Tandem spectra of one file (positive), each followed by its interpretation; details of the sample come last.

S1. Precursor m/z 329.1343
strong (>30%): 196.0968 [C10H14NO3+ loss of C4H7NO4] 293.1127 [C14H17N2O5+ loss of 2 H2O] 311.1231 [C14H19N2O6+ loss of H2O]
medium (5-30%): 160.0757 [C10H10NO+ loss of C4H11NO6] 178.0863 [C10H12NO2+ loss of C4H9NO5] 203.1182 [C12H15N2O+ loss of C2H6O6] 206.0809 [C11H12NO3+ loss of C3H9NO4] 222.0767 [C11H12NO4+ loss of C3H9NO3] 224.0918 [C11H14NO4+ loss of C3H7NO3] 231.1125 [C13H15N2O2+ loss of CH6O5] 233.0920 [C12H13N2O3+ loss of C2H8O4] 247.1074 [C13H15N2O3+ loss of CH6O4] 249.1233 [C13H17N2O3+ loss of CH4O4] 265.1179 [C13H17N2O4+ loss of CH2O2 + H2O] 267.1337 [C13H19N2O4+ loss of CH2O3] 285.1441 [C13H21N2O5+ loss of CO2] 312.1260 329.1348 [precursor]
weak (<5%): 84.0811 [C5H10N+] 204.1019 221.1279 229.0972 [C13H13N2O2+ loss of CH8O5] 240.0862 [C11H14NO5+ loss of C3H7NO2] 275.1017 [C14H15N2O4+ loss of 3 H2O]
ID: Likely formula C14H20N2O7 ([M+H]+, ion C14H21N2O7+). tR 35 s.

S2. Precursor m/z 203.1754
strong (>30%): 84.0809 [C5H10N+ loss of C5H13NO2] 102.0914 [C5H12NO+ loss of C5H11NO] 168.1383 [C10H18NO+ loss of H2O + NH3] 185.1648 [C10H21N2O+ loss of H2O] 186.1489 [C10H20NO2+ loss of NH3]
medium (5-30%): 57.0703 [C4H9+ loss of C6H14N2O2] 84.9598 85.0649 [C5H9O+ loss of C5H14N2O] 86.0966 [C5H12N+ loss of C5H11NO2] 101.1074 [C5H13N2+ loss of C5H10O2] 132.1019 [C6H14NO2+ loss of C4H9N] 140.1068 [C8H14NO+ loss of C2H9NO] 157.1333 [C8H17N2O+ loss of C2H6O] 158.1176 [C8H16NO2+ loss of C2H7N]
weak (<5%): 56.9652 133.0172 162.0079 186.0921 203.1751 [precursor]
ID: Ion formula C10H23N2O2+; adduct and structure open. tR 36 s.

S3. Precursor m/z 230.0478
strong (>30%): 184.0427 [C8H10NO2S+ loss of CH2O2] 230.0482 [precursor]
medium (5-30%): 70.0654 [C4H8N+ loss of C5H4O4S] 84.0809 [C5H10N+ loss of C4H2O4S] 86.0965 115.0212 [C5H7OS+ loss of C4H5NO3] 126.0549 [C6H8NO2+ loss of C3H4O2S] 140.0705 [C7H10NO2+ loss of C2H2O2S] 156.0479 [C7H10NOS+ loss of C2H2O3] 165.1099 183.1216 207.0173
weak (<5%): 58.9955 [C2H3S+ loss of C7H9NO4] 86.9901 [C3H3OS+ loss of C6H9NO3] 166.0320 [C8H8NOS+ loss of CH2O2 + H2O]
ID: Likely formula C9H11NO4S ([M+H]+, ion C9H12NO4S+). Class: Carboxylic acids and derivatives. tR 39 s.
Possible structures for C9H11NO4S [M+H]+ (probability): 0.07 CC1=C(C)C(=O)N(C(CS)C(=O)O)C1=O (in silico); 0.05 CC1=C(O)C(=O)C2(C)SCC(C(=O)O)N12; 0.88 none of these

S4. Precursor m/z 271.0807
strong (>30%): 127.0389 [C6H7O3+ loss of C6H8O4]
medium (5-30%): 151.0394 [C8H7O3+ loss of C4H8O4] 165.0546 [C9H9O3+ loss of C3H6O4] 179.0698 [C10H11O3+ loss of C2H4O4] 183.0648 [C9H11O4+ loss of C3H4O3] 192.9106 193.0497 [C10H9O4+ loss of C2H6O3] 207.0653 [C11H11O4+ loss of CH2O2 + H2O] 225.0759 [C11H13O5+ loss of CH2O2] 235.0604 [C12H11O5+ loss of 2 H2O] 253.0707 [C12H13O6+ loss of H2O]
weak (<5%): 81.0700 [C6H9+ loss of C6H6O7] 84.0810 84.9598 95.0854 [C7H11+ loss of C5H4O7] 101.0235 [C4H5O3+ loss of C8H10O4] 123.0440 137.0595 153.0548 [C8H9O3+ loss of C4H6O4] 210.9211 243.0864 248.9010 266.9117 271.0793 [precursor]
ID: Ion formula C12H15O7+; adduct and structure open. tR 39 s.

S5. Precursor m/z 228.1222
strong (>30%): 164.1070 [C10H14NO+ loss of CH2O2 + H2O] 182.1175 [C10H16NO2+ loss of CH2O2] 228.1223 [precursor]
medium (5-30%): 70.0654 [C4H8N+ loss of C7H10O4] 74.0239 [C2H4NO2+ loss of C9H14O2] 84.0810 [C5H10N+ loss of C6H8O4] 93.0699 [C7H9+ loss of C4H9NO4] 95.0852 [C7H11+ loss of C4H7NO4] 105.0699 [C8H9+ loss of C3H9NO4] 109.0644 [C7H9O+ loss of C4H9NO3] 109.1012 [C8H13+ loss of C3H5NO4] 119.0856 [C9H11+ loss of C2H7NO4] 133.0320 147.0805 [C10H11O+ loss of CH7NO3] 163.9397 165.0914 [C10H13O2+ loss of CH5NO2] 175.0744 [C11H11O2+ loss of 2 H2O + NH3] 210.1119 [C11H16NO3+ loss of H2O]
weak (<5%): 67.0543 [C5H7+ loss of C6H11NO4] 69.0700 80.0495 [C5H6N+ loss of C6H12O4] 97.0645 107.0851 [C8H11+ loss of C3H7NO4] 121.1007 [C9H13+ loss of C2H5NO4] 123.0799 [C8H11O+ loss of C3H7NO3] 136.1116 151.0751 151.1111 [C10H15O+ loss of CH3NO3] 181.0491 181.9498 183.1212 192.1012 [C11H14NO2+ loss of 2 H2O] 193.0857
ID: Likely formula C11H17NO4 ([M+H]+, ion C11H18NO4+). Class: Carboxylic acids and derivatives. tR 39 s.

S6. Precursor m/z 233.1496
strong (>30%): 74.0603 [C3H8NO+ loss of C7H13NO3] 132.1019 [C6H14NO2+ loss of C4H7NO2]
medium (5-30%): 56.0500 [C3H6N+ loss of C7H15NO4] 84.0811 [C5H10N+ loss of C5H11NO4] 84.9597 86.0966 [C5H12N+ loss of C5H9NO4] 101.0598 [C5H9O2+ loss of C5H12N2O2] 111.0441 [C6H7O2+ loss of C4H14N2O2] 146.0271 176.9384 187.1443 [C9H19N2O2+ loss of CH2O2] 192.0325 204.9341 210.9507 233.1502 [precursor]
weak (<5%): 70.0656 [C4H8N+ loss of C6H13NO4] 84.0446 [C4H6NO+ loss of C6H15NO3] 158.9279 228.9593
ID: Likely formula C10H20N2O4 ([M+H]+, ion C10H21N2O4+). Class: Carboxylic acids and derivatives. tR 39 s.
Possible structures for C10H20N2O4 [M+H]+ (probability): 0.17 Threonylleucine, CC(C)CC(NC(=O)C(N)C(C)O)C(=O)O; 0.08 Thr-Ile, CCC(C)C(NC(=O)C(N)C(C)O)C(=O)O; 0.75 none of these

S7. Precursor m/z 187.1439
strong (>30%): 86.0965 [C5H12N+ loss of C4H7NO2] 128.1070 [C7H14NO+ loss of C2H5NO] 145.1335 [C7H17N2O+ loss of C2H2O]
medium (5-30%): 55.9349 72.0447 [C3H6NO+ loss of C6H13NO] 81.0700 [C6H9+ loss of C3H10N2O2] 88.0215 95.0856 [C7H11+ loss of C2H8N2O2] 123.0804 [C8H11O+ loss of CH8N2O] 123.9453 163.9404 181.9506 187.1440 [precursor]
weak (<5%): 57.0704 84.9597 90.9478 105.9348 119.9752 123.1166 128.9508 141.0912 [C8H13O2+ loss of CH6N2] 146.9617 151.0756 169.1331 170.1539
ID: Ion formula C9H19N2O2+; adduct and structure open. Class: Carboxylic acids and derivatives. tR 41 s.

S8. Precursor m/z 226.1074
strong (>30%): 226.1075 [precursor]
medium (5-30%): 55.0548 [C4H7+ loss of C7H9NO4] 82.0653 [C5H8N+ loss of C6H8O4] 83.0493 [C5H7O+ loss of C6H9NO3] 101.0597 [C5H9O2+ loss of C6H7NO2] 126.0550 [C6H8NO2+ loss of C5H8O2] 208.0968 [C11H14NO3+ loss of H2O]
weak (<5%): 59.0496 [C3H7O+ loss of C8H9NO3] 67.0546 [C5H7+ loss of C6H9NO4] 84.9599 95.0490 [C6H7O+ loss of C5H9NO3] 100.0756 [C5H10NO+ loss of C6H6O3] 109.1012 [C8H13+ loss of C3H3NO4] 127.0388 [C6H7O3+ loss of C5H9NO] 152.0706 [C8H10NO2+ loss of C3H6O2] 162.0077 162.0550 [C9H8NO2+ loss of C2H8O2] 166.0498 [C8H8NO3+ loss of C3H8O] 166.0860 [C9H12NO2+ loss of C2H4O2] 181.0491 [C9H9O4+ loss of C2H7N] 182.0809 [C9H12NO3+ loss of C2H4O] 207.1132 207.1381
ID: Likely formula C11H15NO4 ([M+H]+, ion C11H16NO4+). tR 44 s.
Possible structures for C11H15NO4 [M+H]+ (probability): 0.17 5-(3-hydroxy-2-methyl-4-oxo-1-pyridinyl)pentanoic acid, Cc1c(O)c(=O)ccn1CCCCC(=O)O; 0.06 Cc1cc(O)cc(=O)n1CCCCC(=O)O (in silico); 0.77 none of these

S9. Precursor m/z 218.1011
strong (>30%): 84.0444 [C4H6NO+ loss of C5H10O4] 114.0372 130.0498 [C5H8NO3+ loss of C4H8O2] 148.0602 [C5H10NO4+ loss of C4H6O] 172.9524 194.9437
medium (5-30%): 71.0495 [C4H7O+ loss of C5H9NO4] 84.0810 [C5H10N+ loss of C4H6O5] 102.0548 [C4H8NO2+ loss of C5H8O3] 125.0234 [C6H5O3+ loss of C3H11NO2] 125.0964 [C8H13O+ loss of CH3NO4] 127.0389 [C6H7O3+ loss of C3H9NO2] 145.0496 [C6H9O4+ loss of C3H7NO] 154.9419 172.0433 176.9720 183.1019 190.9632
weak (<5%): 56.9652 67.0547 [C5H7+ loss of C4H9NO5] 70.0657 81.0338 97.1013 99.0441 112.0755 154.0865 195.9689 200.0382 200.0914 212.7894
ID: Likely formula C9H15NO5 ([M+H]+, ion C9H16NO5+). Class: Carboxylic acids and derivatives. tR 44 s.
Possible structures for C9H15NO5 [M+H]+ (probability): 0.30 2-(butanoylamino)pentanedioic acid, CCCC(=O)NC(CCC(=O)O)C(=O)O; 0.70 none of these

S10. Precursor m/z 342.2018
strong (>30%): 110.0713 [C5H8N3+] 342.2030 [precursor]
medium (5-30%): 156.0771 [C6H10N3O2+ loss of C10H18O3] 296.1968 [C15H26N3O3+ loss of CH2O2]
weak (<5%): 52.9308 67.0841 70.0654 [C4H8N+] 81.0700 [C6H9+] 84.0809 [C5H10N+] 95.0603 [C5H7N2+] 99.0441 112.0874 [C5H10N3+] 116.0708 [C5H10NO2+] 140.0680 140.9975 269.7523 279.9900
ID: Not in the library, but it fragments like a known compound (CCCCCCCCC(=O)NC(Cc1c[nH]cn1)C(=O)O) offset by +46.0055 = +CH2O2. Formula C16H27N3O5, [M+H]+. The link is tentative. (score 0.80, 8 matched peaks). tR 56 s.

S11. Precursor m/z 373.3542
strong (>30%): 187.1805 [C10H23N2O+ loss of C10H22N2O]
medium (5-30%): 86.0965 [C5H12N+] 170.1540 [C10H20NO+]
weak (<5%): 188.1842
ID: Ion formula C20H45N4O2+; adduct and structure open. tR 62 s.

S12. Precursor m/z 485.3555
strong (>30%): 102.0914 [C5H12NO+] 184.1696 [C11H22NO+] 485.3584 [precursor]
medium (5-30%): 140.0683 202.1069 [C9H16NO4+] 302.1971 [C15H28NO5+ loss of C11H21NO] 385.2703 [C20H37N2O5+ loss of C6H12O]
weak (<5%): 83.0270 84.0808 [C5H10N+] 96.1346 123.1172 [C9H15+] 128.1071 [C7H14NO+] 277.0790
ID: Likely formula C26H48N2O6 ([M+H]+, ion C26H49N2O6+). Class: Piperidines. tR 77 s.
Possible structures for C26H48N2O6 [M+H]+ (probability): 0.49 CC1(C)CC(OC(=O)CCC(=O)OC2CC(C)(C)N(CCO)C(C)(C)C2)CC(C)(C)N1CCO; 0.05 CCON1C(C)(C)CC(OC(=O)CCC(=O)OC2CC(C)(C)N(OCC)C(C)(C)C2)CC1(C)C; 0.46 none of these

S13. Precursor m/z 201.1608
strong (>30%): 86.0965 [C5H12N+ loss of C5H9NO2] 128.1070 [C7H14NO+ loss of C3H7NO] 145.1336 [C7H17N2O+ loss of C3H4O]
medium (5-30%): 72.0446 [C3H6NO+ loss of C7H15NO] 81.0702 [C6H9+ loss of C4H12N2O2] 95.0853 [C7H11+ loss of C3H10N2O2] 113.9639 125.0711 131.9742 137.0959 [C9H13O+ loss of CH8N2O] 142.1227 [C8H16NO+ loss of C2H5NO] 149.9850 154.1225 [C9H16NO+ loss of CH5NO] 155.9743 159.1494 [C8H19N2O+ loss of C2H2O] 159.9693 169.0490 177.9567 177.9798 201.1600 [precursor]
weak (<5%): 57.0703 109.1012 115.9794 119.0855 123.0803
ID: Ion formula C10H21N2O2+; adduct and structure open. Class: Carboxylic acids and derivatives. Possibly formed in the source. tR 79 s.

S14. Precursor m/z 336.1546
strong (>30%): 258.1233 [C14H16N3O2+ loss of C2H6O3] 276.1339 [C14H18N3O3+ loss of C2H4O2]
medium (5-30%): 246.1233 [C13H16N3O2+ loss of C3H6O3] 272.1381 [C15H18N3O2+ loss of CH2O2 + H2O] 300.1332 [C16H18N3O3+ loss of 2 H2O] 318.1441 [C16H20N3O4+ loss of H2O] 336.1552 [precursor]
weak (<5%): 84.0810 [C5H10N+] 130.0869 230.1281 240.1140 277.1381 282.1216 306.1442 [C15H20N3O4+ loss of CH2O]
ID: Likely formula C16H21N3O5 ([M+H]+, ion C16H22N3O5+). tR 82 s.

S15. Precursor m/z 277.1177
strong (>30%): 144.0805 [C10H10N+ loss of C4H7NO4] 186.0913 [C12H12NO+ loss of C2H5NO3] 277.1195 [precursor]
medium (5-30%): 84.0809 [C5H10N+ loss of C9H7NO4] 116.0705 [C5H10NO2+ loss of C9H7NO2] 146.0601 [C9H8NO+ loss of C5H9NO3] 156.0810 [C11H10N+ loss of C3H7NO4] 158.0965 [C11H12N+ loss of C3H5NO4] 168.0815 [C12H10N+ loss of C2H7NO4] 170.0592 [C11H8NO+ loss of C3H9NO3] 184.0757 [C12H10NO+ loss of C2H7NO3] 188.0700 [C11H10NO2+ loss of C3H7NO2] 204.1025 [C12H14NO2+ loss of C2H3NO2] 213.9220 229.0973 [C13H13N2O2+ loss of CH4O2] 230.0807 [C13H12NO3+ loss of CH5NO] 230.9575 235.1693 242.0813 [C14H12NO3+ loss of H2O + NH3] 247.1075 [C13H15N2O3+ loss of CH2O] 260.0928 [C14H14NO4+ loss of NH3]
weak (<5%): 84.9598 93.0700 99.8848 109.1009 112.9168 123.0815 130.0650 130.0861 143.0850 145.0769 212.9467
ID: Likely formula C14H16N2O4 ([M+H]+, ion C14H17N2O4+). tR 85 s.

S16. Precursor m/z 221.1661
strong (>30%): 86.0965 [C5H12N+ loss of C8H9NO] 204.1384 [C13H18NO+ loss of NH3] 221.1651 [precursor]
medium (5-30%): 58.0657 [C3H8N+ loss of C10H13NO] 90.9767 91.0542 [C7H7+ loss of C6H14N2O] 103.1230 [C5H15N2+ loss of C8H6O] 119.0492 [C8H7O+ loss of C5H14N2] 120.0808 [C8H10N+ loss of C5H11NO] 178.1222 [C11H16NO+ loss of C2H5N]
weak (<5%): 69.0702 136.0755 148.0758 175.0272
ID: Likely formula C13H20N2O ([M+H]+, ion C13H21N2O+). Class: Benzene and substituted derivatives. tR 95 s.
Possible structures for C13H20N2O [M+H]+ (probability): 0.23 N-(5-aminopentyl)-2-phenylacetamide, NCCCCCNC(=O)Cc1ccccc1 (in silico); 0.77 none of these

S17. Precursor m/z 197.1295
strong (>30%): 134.0964 [C9H12N+ loss of CH5NO2]
medium (5-30%): 73.0288 [C3H5O2+ loss of C7H12N2] 81.0701 [C6H9+ loss of C4H8N2O2] 84.0809 [C5H10N+ loss of C5H7NO2] 93.0699 [C7H9+ loss of C3H8N2O2] 109.0648 [C7H9O+ loss of C3H8N2O] 125.0596 [C7H9O2+ loss of C3H8N2] 130.0865 [C6H12NO2+ loss of C4H5N] 137.0600 [C8H9O2+ loss of C2H8N2] 151.0390 174.9852 179.0696 179.1069 197.1292 [precursor]
weak (<5%): 70.0654 [C4H8N+ loss of C6H9NO2] 91.0542 [C7H7+ loss of C3H10N2O2] 95.0856 [C7H11+ loss of C3H6N2O2] 109.1011 113.9637 133.1012 137.0962 151.1117
ID: Likely formula C10H16N2O2 ([M+H]+, ion C10H17N2O2+). tR 96 s.
Possible structures for C10H16N2O2 [M+H]+ (probability): 0.43 alpha-Amino-1H-pyrrole-1-hexanoic acid, NC(CCCCn1cccc1)C(=O)O; 0.04 Amyclenomycin, NC1C=CC(CCC(N)C(=O)O)C=C1; 0.53 none of these

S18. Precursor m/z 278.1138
strong (>30%): 260.1031 [C13H14N3O3+ loss of H2O] 278.1133 [precursor]
medium (5-30%): 70.0654 [C4H8N+] 84.0809 [C5H10N+ loss of C8H6N2O4] 141.0659 [C6H9N2O2+ loss of C7H7NO2] 144.0809 [C10H10N+ loss of C3H6N2O4] 186.0919 [C12H12NO+ loss of CH4N2O3] 213.9228 232.1086 [C12H14N3O2+ loss of CH2O2]
weak (<5%): 57.0235 68.9474 69.0269 72.0813 [C4H10N+] 84.9601 86.0966 [C5H12N+ loss of C8H4N2O4] 93.0704 [C7H9+ loss of C6H7N3O4] 95.0493 [C6H7O+ loss of C7H9N3O3] 95.0856 [C7H11+ loss of C6H5N3O4] 112.0870 [C5H10N3+ loss of C8H6O4] 114.0664 [C4H8N3O+ loss of C9H8O3] 116.0710 [C5H10NO2+ loss of C8H6N2O2] 120.0444 [C7H6NO+ loss of C6H10N2O3] 130.0865 [C6H12NO2+ loss of C7H4N2O2] 132.0808 [C9H10N+ loss of C4H6N2O4] 149.0231 [C8H5O3+ loss of C5H11N3O] 150.9389 156.0799 [C11H10N+ loss of C2H6N2O4] 176.0705 [C10H10NO2+ loss of C3H6N2O2] 230.0823 236.9203
ID: Likely formula C13H15N3O4 ([M+H]+, ion C13H16N3O4+). tR 96 s.

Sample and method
Instrument: Q Exactive
Study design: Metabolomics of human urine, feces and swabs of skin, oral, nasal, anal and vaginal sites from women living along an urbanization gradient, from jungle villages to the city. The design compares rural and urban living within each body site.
Run type: blank
Method: C18 positive ESI, Q Exactive
Title: Amerindians UrbanizationGradient
Accession: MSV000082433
